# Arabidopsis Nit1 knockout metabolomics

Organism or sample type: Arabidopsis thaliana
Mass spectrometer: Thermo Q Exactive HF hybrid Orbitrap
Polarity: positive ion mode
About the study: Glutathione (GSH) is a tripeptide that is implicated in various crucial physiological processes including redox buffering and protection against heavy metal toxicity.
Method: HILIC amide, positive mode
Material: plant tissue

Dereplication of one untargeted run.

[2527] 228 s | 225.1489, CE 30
81.0702|0.08 [C6H9+],85.0286|0.94 [C4H5O2+],95.0857|0.05 [C7H11+],107.0855|0.06 [C8H11+],109.1015|0.15 [C8H13+],119.0493|0.10 [C8H7O+],121.1014|0.10 [C9H13+],123.1170|1.00 [C9H15+],125.0600|0.05 [C7H9O2+],139.9147|0.03,147.0444|0.11,147.0806|0.03,147.1166|0.05 [C11H15+],149.0964|0.15 [C10H13O+],151.0760|0.03,161.1329|0.03,175.0393|0.32,189.1280|0.10 [C13H17O+],192.0421|0.07,207.0655|0.52,207.1381|0.28 [C13H19O2+],214.8327|0.04,225.1491|0.10 [precursor]
Which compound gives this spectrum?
Ion C13H21O3+, likely [M+H]+ of C13H20O3; structure open.

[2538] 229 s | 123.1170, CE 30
55.0547|0.02,57.0703|0.05 [C4H9+],67.0545|0.14 [C5H7+],79.0544|0.06 [C6H7+],80.0495|0.07,81.0701|1.00 [C6H9+],95.0856|0.22 [C7H11+],96.0447|0.02,123.1170|0.65 [precursor]
Which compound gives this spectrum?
Ion formula C9H15+; adduct and structure open. Co-elutes with 2527, which gives this ion as a fragment: possibly formed in the source.

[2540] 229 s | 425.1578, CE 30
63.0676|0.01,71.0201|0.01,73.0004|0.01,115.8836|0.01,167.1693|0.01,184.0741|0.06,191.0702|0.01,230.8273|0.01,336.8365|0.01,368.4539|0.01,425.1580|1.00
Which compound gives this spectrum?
No annotation.

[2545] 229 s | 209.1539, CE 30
55.0546|0.33 [C4H7+],81.0701|0.13 [C6H9+],83.0493|0.50 [C5H7O+],83.0857|0.36 [C6H11+],85.0286|0.10 [C4H5O2+],93.0701|0.15 [C7H9+],95.0493|0.42 [C6H7O+],95.0858|0.11 [C7H11+],97.0650|0.23 [C6H9O+],99.0443|0.16 [C5H7O2+],105.0704|0.13 [C8H9+],107.0857|0.29 [C8H11+],109.0650|0.48 [C7H9O+],109.1014|0.32 [C8H13+],111.0806|0.12 [C7H11O+],121.0651|0.15 [C8H9O+],121.1014|0.29 [C9H13+],123.1170|0.14 [C9H15+],125.0963|0.26 [C8H13O+],131.0857|0.12 [C10H11+],133.1013|0.30 [C10H13+],135.0805|0.12 [C9H11O+],145.1014|0.13 [C11H13+],147.1173|0.12 [C11H15+],149.0606|0.15,149.0965|0.24 [C10H13O+],149.1326|0.17 [C11H17+],151.1122|0.59 [C10H15O+],153.0913|0.51 [C9H13O2+],163.1121|0.23 [C11H15O+],167.1433|0.85 [C11H19O+],173.1328|0.22 [C13H17+],191.0561|0.15,191.1077|0.12,191.1436|0.60 [C13H19O+],209.1545|1.00 [precursor]
Best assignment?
Ion C13H21O2+, likely [M+H]+ of C13H20O2; structure open.

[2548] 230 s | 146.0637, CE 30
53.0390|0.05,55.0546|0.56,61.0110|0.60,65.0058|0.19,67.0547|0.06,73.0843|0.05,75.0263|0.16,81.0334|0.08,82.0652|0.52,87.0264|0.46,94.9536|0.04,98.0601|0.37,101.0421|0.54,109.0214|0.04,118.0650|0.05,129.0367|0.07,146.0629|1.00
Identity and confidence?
Unassigned.

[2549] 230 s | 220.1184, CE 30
69.0702|0.03 [C5H9+],72.0445|0.07 [C3H6NO+],85.0649|0.05 [C5H9O+],87.0807|0.02 [C5H11O+],90.0551|1.00 [C3H8NO2+],95.0491|0.03 [C6H7O+],98.0239|0.06 [C4H4NO2+],100.0397|0.03 [C4H6NO2+],103.0755|0.09 [C5H11O2+],116.0344|0.15 [C4H6NO3+],124.0760|0.08 [C7H10NO+],142.0864|0.06 [C7H12NO2+],160.0972|0.03 [C7H14NO3+],166.0867|0.02 [C9H12NO2+],174.1127|0.03 [C8H16NO3+],184.0972|0.25 [C9H14NO3+],202.1077|0.43 [C9H16NO4+],220.1182|0.57 [precursor]
Identity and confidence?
[M+H]+ of pantothenic acid (C9H17NO5); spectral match. CC(C)(CO)C(O)C(=O)NCCC(=O)O. Class: Organooxygen compounds.

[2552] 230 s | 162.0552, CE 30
116.0498|0.03 [C8H6N+],118.0653|1.00 [C8H8N+],134.0602|0.03 [C8H8NO+],144.0446|0.12 [C9H6NO+],144.0642|0.02,162.0551|0.65 [precursor]
Identity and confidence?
[M+H]+ of Indole-3-carboxylic acid (C9H7NO2); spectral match. O=C(O)c1c[nH]c2ccccc12. Compound class: Indoles and derivatives.

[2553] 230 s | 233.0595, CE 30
76.0395|0.23 [C2H6NO2+],81.0571|0.02,84.0446|0.38 [C4H6NO+],86.0059|0.04,102.0373|0.04,112.0218|0.18 [C5H6NS+],114.0374|0.51 [C5H8NS+],116.0163|0.06 [C4H6NOS+],130.0323|1.00 [C5H8NOS+],140.0167|0.19 [C6H6NOS+],141.0201|0.11,142.9963|0.04,143.0277|0.10 [C5H7N2OS+],144.0119|0.04,158.0271|0.09 [C6H8NO2S+],159.0307|0.09,160.0228|0.04,162.0220|0.02,169.0609|0.70 [C7H9N2O3+],186.0221|0.11 [C7H8NO3S+],187.0254|0.85,187.0532|0.12 [C7H11N2O2S+],189.0330|0.04,205.0648|0.04,215.0488|0.39 [C8H11N2O3S+],216.0859|0.05,233.0591|0.77 [precursor]
Identity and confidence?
Ion formula C8H13N2O4S+; adduct and structure open. Likely class: Carboxylic acids and derivatives.

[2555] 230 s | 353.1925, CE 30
86.0966|0.28 [C5H12N+],128.1071|1.00 [C7H14NO+],132.1021|0.25 [C6H14NO2+],149.0959|0.03,156.1019|0.26 [C8H14NO2+],174.1128|0.78 [C8H16NO3+]
Annotation?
Ion formula C14H29N2O8+; adduct and structure open. Likely class: Carboxylic acids and derivatives.

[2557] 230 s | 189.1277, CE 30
55.0183|0.02 [C3H3O+],55.0545|0.01,57.0338|0.03 [C3H5O+],69.0337|0.09 [C4H5O+],71.0131|0.01,73.0284|0.01,87.0441|0.02,91.0545|0.01,93.0700|0.02 [C7H9+],101.0237|0.04,105.0700|0.05 [C8H9+],107.0858|0.01,115.0393|0.05,119.0495|0.04 [C8H7O+],119.0857|0.12 [C9H11+],129.0185|0.02,130.0502|0.01,130.0775|0.01,131.0856|0.06 [C10H11+],133.0649|0.02 [C9H9O+],133.1012|0.04 [C10H13+],143.0859|0.05 [C11H11+],145.1016|0.14 [C11H13+],147.0808|0.09 [C10H11O+],147.1171|0.33 [C11H15+],156.0936|0.12 [C12H12+•],157.0134|0.04,159.1171|0.05 [C12H15+],161.0965|0.05 [C11H13O+],161.1323|0.07 [C12H17+],165.0216|0.15,171.1172|0.36 [C13H15+],174.1042|0.07 [C12H14O+•],189.1278|1.00 [precursor]
What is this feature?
Ion formula C13H17O+; adduct and structure open.

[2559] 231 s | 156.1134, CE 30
69.0700|0.02,83.0858|0.04 [C6H11+],84.0809|0.14 [C5H10N+],86.0965|0.10 [C5H12N+],110.0604|0.03,111.0918|1.00 [C6H11N2+],112.0759|0.06 [C6H10NO+],114.0554|0.03,128.1071|0.04,139.0752|0.02,156.1136|0.18 [precursor]
What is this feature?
Ion formula C7H14N3O+; adduct and structure open. Likely class: Carboxylic acids and derivatives.

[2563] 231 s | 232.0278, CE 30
112.0217|0.08 [C5H6NS+],140.0166|0.13 [C6H6NOS+],158.0272|0.16 [C6H8NO2S+],186.0222|1.00 [C7H8NO3S+],232.0278|0.09 [precursor]
Identity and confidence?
Ion C8H10NO5S+, likely [M+H]+ of C8H9NO5S; structure open. Likely class: Carboxylic acids and derivatives.
Possible structures for C8H9NO5S [M+H]+ (probability): O=C(O)C1CSC2(C(=O)O)CCC(=O)N12 (38%); something else (62%)
